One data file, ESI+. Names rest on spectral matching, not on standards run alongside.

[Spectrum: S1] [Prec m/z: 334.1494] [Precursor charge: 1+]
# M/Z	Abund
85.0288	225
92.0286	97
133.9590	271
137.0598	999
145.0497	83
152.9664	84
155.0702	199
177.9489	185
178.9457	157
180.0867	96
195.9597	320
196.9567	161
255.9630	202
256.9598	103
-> C14H24NO8+; most likely C14H20O8 as [M+NH4]+. No structure assigned. (p = 0.99).
Peaks: 85.0288 C4H5O2+; 137.0598 C8H9O2+; 145.0497 C6H9O4+; 152.9664 C2HO8+; 155.0702 C8H11O3+; 180.0867 C6H14NO5+

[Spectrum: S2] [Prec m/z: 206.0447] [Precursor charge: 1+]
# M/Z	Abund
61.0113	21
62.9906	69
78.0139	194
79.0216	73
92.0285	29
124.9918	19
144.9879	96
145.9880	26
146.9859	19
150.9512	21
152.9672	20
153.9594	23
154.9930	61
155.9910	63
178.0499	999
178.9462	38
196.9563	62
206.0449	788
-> C10H8NO4+; most likely C10H7NO4 as [M+H]+. No structure assigned. (p = 0.94).
Peaks: 178.0499 C9H8NO3+ (CO lost); 206.0449 precursor
Possible structures for C10H7NO4 [M+H]+ (probability): xanthurenic acid, O=C(O)c1cc(O)c2cccc(O)c2n1: 17%; 6-hydroxykynurenic acid, O=C(O)c1cc(=O)c2cc(O)ccc2[nH]1: 4%; something else: 79%

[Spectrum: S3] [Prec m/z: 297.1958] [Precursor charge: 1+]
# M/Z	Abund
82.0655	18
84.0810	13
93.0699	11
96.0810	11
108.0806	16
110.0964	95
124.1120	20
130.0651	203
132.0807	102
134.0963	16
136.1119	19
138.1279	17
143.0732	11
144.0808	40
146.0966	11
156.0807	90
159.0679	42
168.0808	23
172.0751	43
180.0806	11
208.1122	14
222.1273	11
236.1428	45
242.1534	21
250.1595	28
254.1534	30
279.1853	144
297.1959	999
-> Composition C19H25N2O+; not identified further. (p = 1.00).
Peaks: 82.0655 C5H8N+; 84.0810 C5H10N+; 93.0699 C7H9+; 96.0810 C6H10N+; 108.0806 C7H10N+; 110.0964 C7H12N+; 124.1120 C8H14N+; 130.0651 C9H8N+; 132.0807 C9H10N+; 134.0963 C9H12N+; 136.1119 C9H14N+; 138.1279 C9H16N+; 144.0808 C10H10N+; 146.0966 C10H12N+; 156.0807 C11H10N+; 159.0679 C10H9NO+•; 168.0808 C12H10N+; 172.0751 C11H10NO+; 180.0806 C13H10N+; 208.1122 C15H14N+ (C4H11NO lost); 222.1273 C16H16N+ (C3H9NO lost); 236.1428 C17H18N+ (C2H7NO lost); 242.1534 C16H20NO+ (C3H5N lost); 250.1595 C18H20N+ (CH5NO lost); 254.1534 C17H20NO+ (C2H5N lost); 279.1853 C19H23N2+ (H2O lost); 297.1959 precursor

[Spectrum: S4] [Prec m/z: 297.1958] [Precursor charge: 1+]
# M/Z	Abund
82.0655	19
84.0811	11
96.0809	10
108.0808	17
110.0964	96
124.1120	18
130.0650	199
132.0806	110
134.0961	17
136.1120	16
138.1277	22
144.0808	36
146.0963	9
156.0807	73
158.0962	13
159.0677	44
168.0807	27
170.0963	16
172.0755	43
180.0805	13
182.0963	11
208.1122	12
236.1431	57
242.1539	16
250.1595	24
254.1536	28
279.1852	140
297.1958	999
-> Composition C19H25N2O+; not identified further. (p = 1.00).
Peaks: 82.0655 C5H8N+; 84.0811 C5H10N+; 96.0809 C6H10N+; 108.0808 C7H10N+; 110.0964 C7H12N+; 124.1120 C8H14N+; 130.0650 C9H8N+; 132.0806 C9H10N+; 134.0961 C9H12N+; 136.1120 C9H14N+; 138.1277 C9H16N+; 144.0808 C10H10N+; 146.0963 C10H12N+; 156.0807 C11H10N+; 158.0962 C11H12N+; 159.0677 C10H9NO+•; 168.0807 C12H10N+; 170.0963 C12H12N+; 172.0755 C11H10NO+; 180.0805 C13H10N+; 182.0963 C13H12N+; 208.1122 C15H14N+ (C4H11NO lost); 236.1431 C17H18N+ (C2H7NO lost); 242.1539 C16H20NO+ (C3H5N lost); 250.1595 C18H20N+ (CH5NO lost); 254.1536 C17H20NO+ (C2H5N lost); 279.1852 C19H23N2+ (H2O lost); 297.1958 precursor

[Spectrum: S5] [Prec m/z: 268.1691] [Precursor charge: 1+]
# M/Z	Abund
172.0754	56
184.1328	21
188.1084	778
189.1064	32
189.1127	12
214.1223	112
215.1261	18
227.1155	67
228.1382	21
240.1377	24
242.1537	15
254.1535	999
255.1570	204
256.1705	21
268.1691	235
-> Composition C18H22NO+; not identified further. Possibly formed in the source. (p = 0.97).
Peaks: 172.0754 C11H10NO+ (C7H12 lost); 214.1223 C14H16NO+ (C4H6 lost); 254.1535 C17H20NO+ (CH2 lost); 268.1691 precursor

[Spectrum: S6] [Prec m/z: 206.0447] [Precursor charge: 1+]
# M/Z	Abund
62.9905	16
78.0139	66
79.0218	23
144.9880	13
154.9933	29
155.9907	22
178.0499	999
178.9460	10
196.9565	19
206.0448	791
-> C10H8NO4+; most likely C10H7NO4 as [M+H]+. No structure assigned. (p = 0.94).
Peaks: 178.0499 C9H8NO3+ (CO lost); 206.0448 precursor
Possible structures for C10H7NO4 [M+H]+ (probability): xanthurenic acid, O=C(O)c1cc(O)c2cccc(O)c2n1: 17%; 6-hydroxykynurenic acid, O=C(O)c1cc(=O)c2cc(O)ccc2[nH]1: 4%; something else: 79%

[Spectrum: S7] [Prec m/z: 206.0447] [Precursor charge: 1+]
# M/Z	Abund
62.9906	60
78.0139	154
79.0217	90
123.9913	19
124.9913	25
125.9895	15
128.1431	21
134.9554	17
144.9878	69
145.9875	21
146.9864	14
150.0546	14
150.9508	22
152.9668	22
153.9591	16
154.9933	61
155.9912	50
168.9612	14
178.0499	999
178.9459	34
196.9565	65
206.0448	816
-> C10H8NO4+; most likely C10H7NO4 as [M+H]+. No structure assigned. (p = 0.94).
Peaks: 178.0499 C9H8NO3+ (CO lost); 206.0448 precursor
Possible structures for C10H7NO4 [M+H]+ (probability): xanthurenic acid, O=C(O)c1cc(O)c2cccc(O)c2n1: 17%; 6-hydroxykynurenic acid, O=C(O)c1cc(=O)c2cc(O)ccc2[nH]1: 4%; something else: 79%

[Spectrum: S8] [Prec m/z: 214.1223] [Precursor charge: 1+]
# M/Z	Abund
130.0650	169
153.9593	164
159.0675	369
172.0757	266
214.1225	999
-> Composition C14H16NO+; not identified further. Likely class: Quinolines and derivatives. (p = 1.00).
Peaks: 130.0650 C9H8N+ (C5H8O lost); 159.0675 C10H9NO+•; 172.0757 C11H10NO+ (C3H6 lost); 214.1225 precursor

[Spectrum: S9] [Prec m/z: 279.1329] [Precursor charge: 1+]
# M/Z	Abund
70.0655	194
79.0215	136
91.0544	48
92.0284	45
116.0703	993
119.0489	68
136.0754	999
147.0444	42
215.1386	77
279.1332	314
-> Neutral formula C14H18N2O4 ([M+H]+); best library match tyrosyl-proline, SMILES NC(Cc1ccc(O)cc1)C(=O)N1CCCC1C(=O)O. Belongs to Organic acids and derivatives > Carboxylic acids and derivatives. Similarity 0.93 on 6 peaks.
Peaks: 70.0655 C4H8N+ pyrrolinium (proline/pyrrolidine immonium); 91.0544 C7H7+ benzyl/tropylium; 116.0703 C5H10NO2+; 119.0489 C8H7O+; 136.0754 C8H10NO+ tyrosine immonium; 147.0444 C9H7O2+; 279.1332 precursor

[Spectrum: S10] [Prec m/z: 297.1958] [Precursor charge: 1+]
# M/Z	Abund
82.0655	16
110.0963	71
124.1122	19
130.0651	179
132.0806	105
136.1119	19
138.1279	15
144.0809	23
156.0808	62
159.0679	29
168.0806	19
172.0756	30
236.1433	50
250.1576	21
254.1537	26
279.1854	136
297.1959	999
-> Composition C19H25N2O+; not identified further. (p = 1.00).
Peaks: 82.0655 C5H8N+; 110.0963 C7H12N+; 124.1122 C8H14N+; 130.0651 C9H8N+; 132.0806 C9H10N+; 136.1119 C9H14N+; 138.1279 C9H16N+; 144.0809 C10H10N+; 156.0808 C11H10N+; 159.0679 C10H9NO+•; 168.0806 C12H10N+; 172.0756 C11H10NO+; 236.1433 C17H18N+ (C2H7NO lost); 254.1537 C17H20NO+ (C2H5N lost); 279.1854 C19H23N2+ (H2O lost); 297.1959 precursor

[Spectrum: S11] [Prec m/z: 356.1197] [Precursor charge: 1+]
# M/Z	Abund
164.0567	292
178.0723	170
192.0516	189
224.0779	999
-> C13H18N5O7+; most likely C13H17N5O7 as [M+H]+. No structure assigned. Likely class: Purine nucleosides. (p = 0.99).
Peaks: 164.0567 C6H6N5O+; 178.0723 C7H8N5O+; 192.0516 C7H6N5O2+; 224.0779 C8H10N5O3+

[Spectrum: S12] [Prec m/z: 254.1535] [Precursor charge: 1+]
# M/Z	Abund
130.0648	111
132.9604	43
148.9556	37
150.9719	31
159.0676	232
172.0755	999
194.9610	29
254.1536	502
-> Composition C17H20NO+; not identified further. Possibly formed in the source. (p = 0.98).
Peaks: 130.0648 C9H8N+; 159.0676 C10H9NO+•; 172.0755 C11H10NO+ (C6H10 lost); 254.1536 precursor

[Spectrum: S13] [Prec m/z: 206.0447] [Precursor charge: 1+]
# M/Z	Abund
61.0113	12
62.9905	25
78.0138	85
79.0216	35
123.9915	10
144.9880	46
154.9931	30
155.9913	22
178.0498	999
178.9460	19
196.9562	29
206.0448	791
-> C10H8NO4+; most likely C10H7NO4 as [M+H]+. No structure assigned. (p = 0.94).
Peaks: 178.0498 C9H8NO3+ (CO lost); 206.0448 precursor
Possible structures for C10H7NO4 [M+H]+ (probability): xanthurenic acid, O=C(O)c1cc(O)c2cccc(O)c2n1: 17%; 6-hydroxykynurenic acid, O=C(O)c1cc(=O)c2cc(O)ccc2[nH]1: 4%; something else: 79%

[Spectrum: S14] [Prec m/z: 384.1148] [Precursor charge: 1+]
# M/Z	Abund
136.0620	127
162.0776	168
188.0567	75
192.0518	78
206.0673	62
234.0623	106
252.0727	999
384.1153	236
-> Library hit: S-N6-succinyladenosine; C14H17N5O8; [M+H]+; O=C(O)CC(Nc1ncnc2c1ncn2C1OC(CO)C(O)C1O)C(=O)O. Belongs to Nucleosides, nucleotides, and analogues > Purine nucleosides. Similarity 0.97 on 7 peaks.
Peaks: 136.0620 C5H6N5+ protonated adenine; 162.0776 C7H8N5+; 188.0567 C8H6N5O+; 192.0518 C7H6N5O2+; 206.0673 C8H8N5O2+; 234.0623 C9H8N5O3+; 252.0727 C9H10N5O4+; 384.1153 precursor

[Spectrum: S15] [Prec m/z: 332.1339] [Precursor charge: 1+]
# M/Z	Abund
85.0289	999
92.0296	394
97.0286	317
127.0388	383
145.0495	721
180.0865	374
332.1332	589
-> Composition C14H22NO8+; not identified further. Likely class: Organooxygen compounds. (p = 1.00).
Peaks: 85.0289 C4H5O2+; 97.0286 C5H5O2+; 127.0388 C6H7O3+; 145.0495 C6H9O4+; 180.0865 C6H14NO5+; 332.1332 precursor

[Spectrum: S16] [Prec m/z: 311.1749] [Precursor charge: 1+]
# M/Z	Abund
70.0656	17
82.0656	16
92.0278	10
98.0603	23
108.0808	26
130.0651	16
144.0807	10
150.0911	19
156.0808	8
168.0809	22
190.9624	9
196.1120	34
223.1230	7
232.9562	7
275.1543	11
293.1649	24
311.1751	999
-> Composition C19H23N2O2+; not identified further. (p = 1.00).
Peaks: 70.0656 C4H8N+; 82.0656 C5H8N+; 98.0603 C5H8NO+; 108.0808 C7H10N+; 130.0651 C9H8N+; 144.0807 C10H10N+; 150.0911 C9H12NO+; 156.0808 C11H10N+; 168.0809 C12H10N+; 196.1120 C14H14N+; 223.1230 C15H15N2+ (C4H8O2 lost); 275.1543 C19H19N2+ (2 H2O lost); 293.1649 C19H21N2O+ (H2O lost); 311.1751 precursor

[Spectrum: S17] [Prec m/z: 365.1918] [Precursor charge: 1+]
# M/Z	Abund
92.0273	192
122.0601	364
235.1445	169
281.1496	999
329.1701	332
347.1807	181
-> Level 4: C15H28N2O8 | [M+H]+.
Peaks: 122.0601 C7H8NO+; 235.1445 C13H19N2O2+; 281.1496 C14H21N2O4+ (CH8O4 lost); 329.1701 C15H25N2O6+ (2 H2O lost); 347.1807 C15H27N2O7+ (H2O lost)

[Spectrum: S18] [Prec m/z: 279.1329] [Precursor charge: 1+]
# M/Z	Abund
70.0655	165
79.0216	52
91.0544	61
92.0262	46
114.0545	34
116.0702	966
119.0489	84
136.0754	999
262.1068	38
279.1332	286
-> tyrosyl-proline, C14H18N2O4, [M+H]+, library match (level 2). SMILES NC(Cc1ccc(O)cc1)C(=O)N1CCCC1C(=O)O. Belongs to Organic acids and derivatives > Carboxylic acids and derivatives. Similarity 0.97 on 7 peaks.
Peaks: 70.0655 C4H8N+ pyrrolinium (proline/pyrrolidine immonium); 91.0544 C7H7+ benzyl/tropylium; 114.0545 C5H8NO2+; 116.0702 C5H10NO2+; 119.0489 C8H7O+; 136.0754 C8H10NO+ tyrosine immonium; 262.1068 C14H16NO4+ (NH3 lost); 279.1332 precursor

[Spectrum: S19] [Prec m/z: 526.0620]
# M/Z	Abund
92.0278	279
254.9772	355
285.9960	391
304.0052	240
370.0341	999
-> No confident match or formula.

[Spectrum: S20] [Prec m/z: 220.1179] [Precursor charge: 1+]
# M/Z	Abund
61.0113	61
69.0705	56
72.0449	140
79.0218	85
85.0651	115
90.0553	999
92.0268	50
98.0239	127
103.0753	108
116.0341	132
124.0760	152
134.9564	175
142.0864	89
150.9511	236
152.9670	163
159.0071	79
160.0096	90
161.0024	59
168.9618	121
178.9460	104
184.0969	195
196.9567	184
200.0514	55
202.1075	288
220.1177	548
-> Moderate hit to pantothenic acid, CC(C)(CO)C(O)C(=O)NCCC(=O)O; C9H17NO5 as [M+H]+. The formula is firmer than the structure. Compound class: Organic oxygen compounds / Organooxygen compounds. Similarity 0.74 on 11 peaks.
Peaks: 69.0705 C5H9+; 72.0449 C3H6NO+; 85.0651 C5H9O+; 90.0553 C3H8NO2+; 98.0239 C4H4NO2+; 103.0753 C5H11O2+; 116.0341 C4H6NO3+; 124.0760 C7H10NO+ (C2H8O4 lost); 142.0864 C7H12NO2+ (C2H6O3 lost); 184.0969 C9H14NO3+ (2 H2O lost); 202.1075 C9H16NO4+ (H2O lost); 220.1177 precursor
